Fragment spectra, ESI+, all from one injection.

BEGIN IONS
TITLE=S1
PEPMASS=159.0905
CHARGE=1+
103.0532 2 C8H7+ (loss of C2H4N2)
112.1107 1
115.0539 7 C9H7+ (loss of CH4N2)
116.0474 2
116.9934 2
117.0572 6 C8H7N+•
118.0634 7 C8H8N+ (loss of C2H3N)
130.0642 15 C9H8N+ (loss of CH3N)
131.0588 2 C8H7N2+ (loss of C2H4)
131.0827 3
132.0799 41 C9H10N+ (loss of HCN)
133.0837 4
142.0638 14 C10H8N+ (loss of NH3)
143.0680 3
143.1258 1
159.0903 100 precursor
END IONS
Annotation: Likely formula C10H10N2 ([M+H]+, ion C10H11N2+). Class: Indoles and derivatives. It comes off at 4.3 min. CE 10.
Candidates for C10H10N2 [M+H]+, with the chance of each: 1,2,3,4-tetrahydropyrrolo[2,3-b]indole, c1ccc2c3c([nH]c2c1)NCC3, p=0.11; 3-(aziridin-2-yl)-1H-indole, c1ccc2c(C3CN3)c[nH]c2c1, p=0.10; 2-(1H-indol-3-yl)ethanimine, N=CCc1c[nH]c2ccccc12, p=0.06; not listed, p=0.73

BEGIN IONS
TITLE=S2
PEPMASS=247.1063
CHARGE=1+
118.0648 10 C8H8N+ (*c1c[nH]c2ccccc12)
130.0645 20 C9H8N+ indolylmethyl (quinolinium)
132.0801 9 C9H10N+ (*Cc1c[nH]c2ccccc12)
142.0625 5
143.0711 4
144.0793 12 C10H10N+ (loss of C3H5NO3)
146.0590 71 C9H8NO+ (loss of C4H7NO2)
147.0621 4
159.0901 69 C10H11N2+ tryptophan immonium
160.0948 4
170.0601 7
187.0845 6 C11H11N2O+ (loss of C2H4O2)
188.0694 100 C11H10NO2+ (*C(Cc1c[nH]c2ccccc12)C(=O)O)
189.0726 5
201.1003 22 C12H13N2O+ (loss of CH2O2)
END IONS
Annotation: Neutral formula C13H14N2O3 ([M+H]+); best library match N-Acetyltryptophan, SMILES CC(=O)NC(Cc1c[nH]c2ccccc12)C(=O)O. Class: Carboxylic acids and derivatives. It comes off at 3.6 min. CE 17.3.

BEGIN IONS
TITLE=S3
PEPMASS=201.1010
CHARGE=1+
102.0907 26
129.0693 3
130.0643 3
132.0794 29 C9H10N+ (loss of C3H3NO)
133.0834 6
142.0650 8
143.0013 5
143.9945 3
158.0811 5
159.0903 100 C10H11N2+ (loss of C2H2O)
160.0929 14
173.0703 4 C10H9N2O+ (loss of C2H4)
184.0734 4 C12H10NO+ (loss of NH3)
184.0898 4
201.1002 7 precursor
END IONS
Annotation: The ion is C12H13N2O+. It comes off at 4.6 min. CE 14.

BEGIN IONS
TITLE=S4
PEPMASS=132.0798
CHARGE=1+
103.0532 1 C8H7+ (loss of CH3N)
103.9549 1
105.0655 3
112.9666 3
114.0142 1
116.0572 1
117.0558 21 C8H7N+•
117.0762 1
118.0581 5
130.0641 2
132.0800 100 precursor
END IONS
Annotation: The ion is C9H10N+. Possibly formed in the source. It comes off at 3.8 min. CE 8.1.

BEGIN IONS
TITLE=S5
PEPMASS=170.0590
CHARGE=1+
100.0735 1
109.0631 3
110.9084 1
111.0439 3
112.0613 1
112.0774 2
113.1062 1
114.0172 1
115.0535 11 C9H7+ (loss of C2HNO)
116.0571 2
125.0960 1
127.0394 1
128.0502 2
129.0693 3
132.9718 1
134.9906 2
136.0816 1
138.9610 2
141.0423 1
142.0645 19 C10H8N+ (loss of CO)
153.0069 1
153.0715 2
154.0512 3
154.0774 1
170.0593 100 precursor
END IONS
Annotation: The ion is C11H8NO+. Possibly formed in the source. It comes off at 3.9 min. CE 11.

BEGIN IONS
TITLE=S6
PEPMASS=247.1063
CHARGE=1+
118.0643 7 C8H8N+ (*c1c[nH]c2ccccc12)
130.0644 36 C9H8N+ indolylmethyl (quinolinium)
132.0804 11 C9H10N+ (*Cc1c[nH]c2ccccc12)
142.0641 7 C10H8N+ (loss of C3H7NO3)
144.0790 13 C10H10N+ (loss of C3H5NO3)
145.0824 5
146.0584 62 C9H8NO+ (loss of C4H7NO2)
159.0908 90 C10H11N2+ tryptophan immonium
160.0746 3 C10H10NO+ (loss of C3H5NO2)
160.0938 9
169.0729 5
170.0593 17 C11H8NO+ (loss of C2H7NO2)
171.0605 3
188.0688 100 C11H10NO2+ (*C(Cc1c[nH]c2ccccc12)C(=O)O)
189.0715 8
201.1005 17 C12H13N2O+ (loss of CH2O2)
END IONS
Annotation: Putatively N-Acetyltryptophan (C13H14N2O3, [M+H]+): CC(=O)NC(Cc1c[nH]c2ccccc12)C(=O)O. Belongs to Carboxylic acids and derivatives. It comes off at 3.8 min. CE 17.3.

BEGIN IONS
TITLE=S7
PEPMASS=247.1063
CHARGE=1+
118.0640 10 C8H8N+ (*c1c[nH]c2ccccc12)
130.0645 30 C9H8N+ indolylmethyl (quinolinium)
132.0797 23 C9H10N+ (*Cc1c[nH]c2ccccc12)
142.0622 8
144.0784 9
146.0589 58 C9H8NO+ (loss of C4H7NO2)
147.0620 7
159.0904 96 C10H11N2+ tryptophan immonium
160.0939 7
169.0757 3
170.0585 11 C11H8NO+ (loss of C2H7NO2)
184.0756 4
188.0691 100 C11H10NO2+ (*C(Cc1c[nH]c2ccccc12)C(=O)O)
189.0717 4
201.1017 19
END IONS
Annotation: Neutral formula C13H14N2O3 ([M+H]+); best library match N-Acetyltryptophan, SMILES CC(=O)NC(Cc1c[nH]c2ccccc12)C(=O)O. Class: Organic acids and derivatives / Carboxylic acids and derivatives. It comes off at 4.3 min. CE 17.3.

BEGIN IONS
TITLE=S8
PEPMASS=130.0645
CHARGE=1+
102.0448 1 C8H6+•
103.0536 9 C8H7+ (loss of HCN)
112.0762 1
112.0998 3
117.0564 3 C8H7N+•
127.0512 1
130.0643 100 precursor
END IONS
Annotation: Likely formula C9H7N ([M+H]+, ion C9H8N+). It comes off at 3.8 min. CE 8.
Candidates for C9H7N [M+H]+, with the chance of each: Isoquinoline, c1ccc2cnccc2c1, p=0.17; not listed, p=0.83

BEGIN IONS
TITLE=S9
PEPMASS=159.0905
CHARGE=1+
101.0400 2
114.9829 3
115.0375 2
115.0530 11 C9H7+ (loss of CH4N2)
116.0556 4
116.0696 4
117.0572 8 C8H7N+•
118.9907 3
125.9231 2
130.0646 28 C9H8N+ (loss of CH3N)
131.0469 3
132.0793 40 C9H10N+ (loss of HCN)
133.0841 3
142.0639 7 C10H8N+ (loss of NH3)
143.0134 4
143.0641 2
144.0566 4
157.0786 1
159.0897 100 precursor
END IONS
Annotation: The ion is C10H11N2+. Possibly formed in the source. It comes off at 4.6 min. CE 10.

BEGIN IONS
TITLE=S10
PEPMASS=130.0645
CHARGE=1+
100.0807 1
103.0529 5 C8H7+ (loss of HCN)
104.0490 1 C7H6N+ (loss of C2H2)
105.0710 1
117.0568 6 C8H7N+•
128.0463 1
130.0646 100 precursor
END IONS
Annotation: The ion is C9H8N+. Possibly formed in the source. It comes off at 4.3 min. CE 8.

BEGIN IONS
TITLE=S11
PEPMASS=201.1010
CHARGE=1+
102.0912 14
115.0508 4
130.0645 5 C9H8N+ (loss of C3H5NO)
132.0791 20 C9H10N+ (loss of C3H3NO)
142.0636 4 C10H8N+ (loss of C2H5NO)
143.0026 4
145.0490 3
159.0910 100 C10H11N2+ (loss of C2H2O)
160.0741 5 C10H10NO+ (loss of C2H3N)
160.0923 10
184.0765 6
201.1008 10 precursor
END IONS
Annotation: The ion is C12H13N2O+. Possibly formed in the source. It comes off at 4.3 min. CE 14.

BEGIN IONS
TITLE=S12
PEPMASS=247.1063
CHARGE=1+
118.0636 7 C8H8N+ (*c1c[nH]c2ccccc12)
130.0645 29 C9H8N+ indolylmethyl (quinolinium)
132.0795 14 C9H10N+ (*Cc1c[nH]c2ccccc12)
142.0620 5
144.0796 9 C10H10N+ (loss of C3H5NO3)
146.0588 53 C9H8NO+ (loss of C4H7NO2)
147.0619 6
159.0905 100 C10H11N2+ tryptophan immonium
160.0749 7 C10H10NO+ (loss of C3H5NO2)
160.0927 4
169.0724 3
170.0584 17 C11H8NO+ (loss of C2H7NO2)
187.0864 3
188.0696 90 C11H10NO2+ (*C(Cc1c[nH]c2ccccc12)C(=O)O)
189.0728 8
201.1014 21 C12H13N2O+ (loss of CH2O2)
END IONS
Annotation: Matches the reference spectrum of N-Acetyltryptophan. Formula C13H14N2O3, ion [M+H]+, structure CC(=O)NC(Cc1c[nH]c2ccccc12)C(=O)O. (Organic acids and derivatives / Carboxylic acids and derivatives). It comes off at 4.1 min. CE 17.3.

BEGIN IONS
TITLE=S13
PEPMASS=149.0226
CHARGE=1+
100.0247 1
107.0474 2
107.0579 1
109.0273 1
120.0712 2
120.1560 1
121.0281 19 C7H5O2+ (loss of CO)
122.0300 2
122.0954 1
123.0803 1
130.9766 3
131.0470 2
132.0975 1
134.0706 1
135.0075 3
149.0228 100 precursor
END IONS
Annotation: The ion is C8H5O3+. It comes off at 4.4 min. CE 9.

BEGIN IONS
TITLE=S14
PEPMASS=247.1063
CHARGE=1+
115.0543 3 C9H7+ (loss of C4H8N2O3)
118.0636 14 C8H8N+ (*c1c[nH]c2ccccc12)
130.0641 31 C9H8N+ indolylmethyl (quinolinium)
132.0797 18 C9H10N+ (*Cc1c[nH]c2ccccc12)
142.0635 13 C10H8N+ (loss of C3H7NO3)
144.0788 13 C10H10N+ (loss of C3H5NO3)
146.0587 54 C9H8NO+ (loss of C4H7NO2)
147.0623 7
159.0909 100 C10H11N2+ tryptophan immonium
160.0744 4 C10H10NO+ (loss of C3H5NO2)
160.0947 4
170.0594 12 C11H8NO+ (loss of C2H7NO2)
184.0711 3
187.0856 4 C11H11N2O+ (loss of C2H4O2)
188.0696 78 C11H10NO2+ (*C(Cc1c[nH]c2ccccc12)C(=O)O)
189.0744 5
201.1004 27 C12H13N2O+ (loss of CH2O2)
205.0962 6 C11H13N2O2+ (loss of C2H2O)
END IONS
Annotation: C13H14N2O3, seen as [M+H]+. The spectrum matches N-Acetyltryptophan, CC(=O)NC(Cc1c[nH]c2ccccc12)C(=O)O (MSI level 2). Class: Organic acids and derivatives / Carboxylic acids and derivatives. It comes off at 4.0 min. CE 17.3.

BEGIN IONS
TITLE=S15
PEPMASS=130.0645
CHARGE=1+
103.0540 8 C8H7+ (loss of HCN)
112.9678 1
115.0539 1
116.0610 1
117.0570 8 C8H7N+•
118.0587 1
128.0620 2
130.0645 100
END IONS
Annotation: Likely formula C9H7N ([M+H]+, ion C9H8N+). It comes off at 4.5 min. CE 8.
Candidates for C9H7N [M+H]+, with the chance of each: Isoquinoline, c1ccc2cnccc2c1, p=0.30; 3-Methyleneindolenine, C=C1C=Nc2ccccc21, p=0.04; not listed, p=0.66

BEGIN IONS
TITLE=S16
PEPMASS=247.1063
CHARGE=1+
118.0651 7 C8H8N+ (*c1c[nH]c2ccccc12)
130.0645 16 C9H8N+ indolylmethyl (quinolinium)
132.0804 19 C9H10N+ (*Cc1c[nH]c2ccccc12)
133.0843 6
142.0641 7 C10H8N+ (loss of C3H7NO3)
144.0782 8
146.0588 55 C9H8NO+ (loss of C4H7NO2)
159.0905 100 C10H11N2+ tryptophan immonium
160.0730 3
160.0923 3
170.0592 18 C11H8NO+ (loss of C2H7NO2)
171.0612 4
187.0863 7
188.0692 99 C11H10NO2+ (*C(Cc1c[nH]c2ccccc12)C(=O)O)
189.0724 5
201.1015 26 C12H13N2O+ (loss of CH2O2)
205.0944 5
END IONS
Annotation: Level 2: N-Acetyltryptophan | C13H14N2O3 | [M+H]+ | CC(=O)NC(Cc1c[nH]c2ccccc12)C(=O)O. Compound class: Organic acids and derivatives > Carboxylic acids and derivatives. It comes off at 4.6 min. CE 17.3.

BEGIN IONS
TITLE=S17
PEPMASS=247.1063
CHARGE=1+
118.0637 7 C8H8N+ (*c1c[nH]c2ccccc12)
130.0641 37 C9H8N+ indolylmethyl (quinolinium)
132.0793 18 C9H10N+ (*Cc1c[nH]c2ccccc12)
142.0647 6 C10H8N+ (loss of C3H7NO3)
144.0793 12 C10H10N+ (loss of C3H5NO3)
146.0598 36 C9H8NO+ (loss of C4H7NO2)
158.0802 4 C7H12NO3+ (loss of C6H3N)
159.0901 100 C10H11N2+ tryptophan immonium
160.0935 13
170.0588 11 C11H8NO+ (loss of C2H7NO2)
171.0593 4
188.0692 82 C11H10NO2+ (*C(Cc1c[nH]c2ccccc12)C(=O)O)
189.0721 9
201.1005 17 C12H13N2O+ (loss of CH2O2)
205.0950 3 C11H13N2O2+ (loss of C2H2O)
END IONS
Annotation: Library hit: N-Acetyltryptophan; C13H14N2O3; [M+H]+; CC(=O)NC(Cc1c[nH]c2ccccc12)C(=O)O. Regioisomers cannot be ruled out by MS2. Compound class: Carboxylic acids and derivatives. It comes off at 4.4 min. CE 17.3.

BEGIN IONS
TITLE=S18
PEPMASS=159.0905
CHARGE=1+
100.0735 1
103.0497 1
105.0691 1 C8H9+ (loss of C2H2N2)
113.0962 1
114.9829 1
115.0532 8 C9H7+ (loss of CH4N2)
116.0575 4
117.0569 12 C8H7N+•
118.0644 4 C8H8N+ (loss of C2H3N)
119.0249 1
122.9557 1
124.0243 1
130.0645 10 C9H8N+ (loss of CH3N)
131.0667 2
132.0793 25 C9H10N+ (loss of HCN)
133.0849 6
141.0502 1
142.0645 17 C10H8N+ (loss of NH3)
143.0713 2
159.0898 100 precursor
END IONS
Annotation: Likely formula C10H10N2 ([M+H]+, ion C10H11N2+). It comes off at 3.8 min. CE 10.
Candidates for C10H10N2 [M+H]+, with the chance of each: 1,2,3,4-tetrahydropyrrolo[2,3-b]indole, c1ccc2c3c([nH]c2c1)NCC3, p=0.07; 4-(1H-pyridin-4-ylidene)-1H-pyridine, C1=CC(=C2C=CNC=C2)C=CN1, p=0.07; 3-(aziridin-2-yl)-1H-indole, c1ccc2c(C3CN3)c[nH]c2c1, p=0.05; 1,2,3,4-tetrahydropyrrolo[3,4-b]indole, c1ccc2c3c([nH]c2c1)CNC3, p=0.05; 2-(1H-indol-3-yl)ethanimine, N=CCc1c[nH]c2ccccc12, p=0.04; not listed, p=0.72

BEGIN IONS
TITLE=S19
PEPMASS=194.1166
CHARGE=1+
105.0706 4
107.0475 5 C7H7O+ (loss of C4H9NO)
107.0841 6 C8H11+ (loss of C3H5NO2)
116.9940 19
117.9896 8
119.0840 3
120.0439 10 C7H6NO+ (loss of C4H10O)
121.0271 4 C7H5O2+ (loss of C4H11N)
133.1041 4
134.1014 4
135.0433 87 C8H7O2+ (loss of C3H9N)
136.0455 9
136.9304 3
137.0554 5
138.0534 50 C7H8NO2+ (loss of C4H8)
139.0390 3
139.1083 4
141.0488 5
147.0775 3
149.1092 3
153.0117 3
153.9349 3
159.1132 3
165.0873 4
175.0692 4
177.0559 6
194.1168 100 precursor
END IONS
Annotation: The ion is C11H16NO2+. It comes off at 4.2 min. CE 13.

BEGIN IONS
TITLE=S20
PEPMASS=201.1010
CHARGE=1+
102.0912 46
118.0621 5
130.0643 7 C9H8N+ (loss of C3H5NO)
132.0793 30 C9H10N+ (loss of C3H3NO)
142.0627 5
156.0765 3
158.0816 10 C10H10N2+•
159.0903 100 C10H11N2+ (loss of C2H2O)
160.0746 4
160.0939 11
184.0740 3
187.0977 4
201.1034 6
END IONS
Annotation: The ion is C12H13N2O+. Possibly formed in the source. It comes off at 3.9 min. CE 14.

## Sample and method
Species: Homo sapiens
Mass spectrometer: Agilent 6550 QTOF
This injection: method: RPLC positive mode; material: follicular fluid; sample source: Follicular fluid; fertility status: Control
Dataset: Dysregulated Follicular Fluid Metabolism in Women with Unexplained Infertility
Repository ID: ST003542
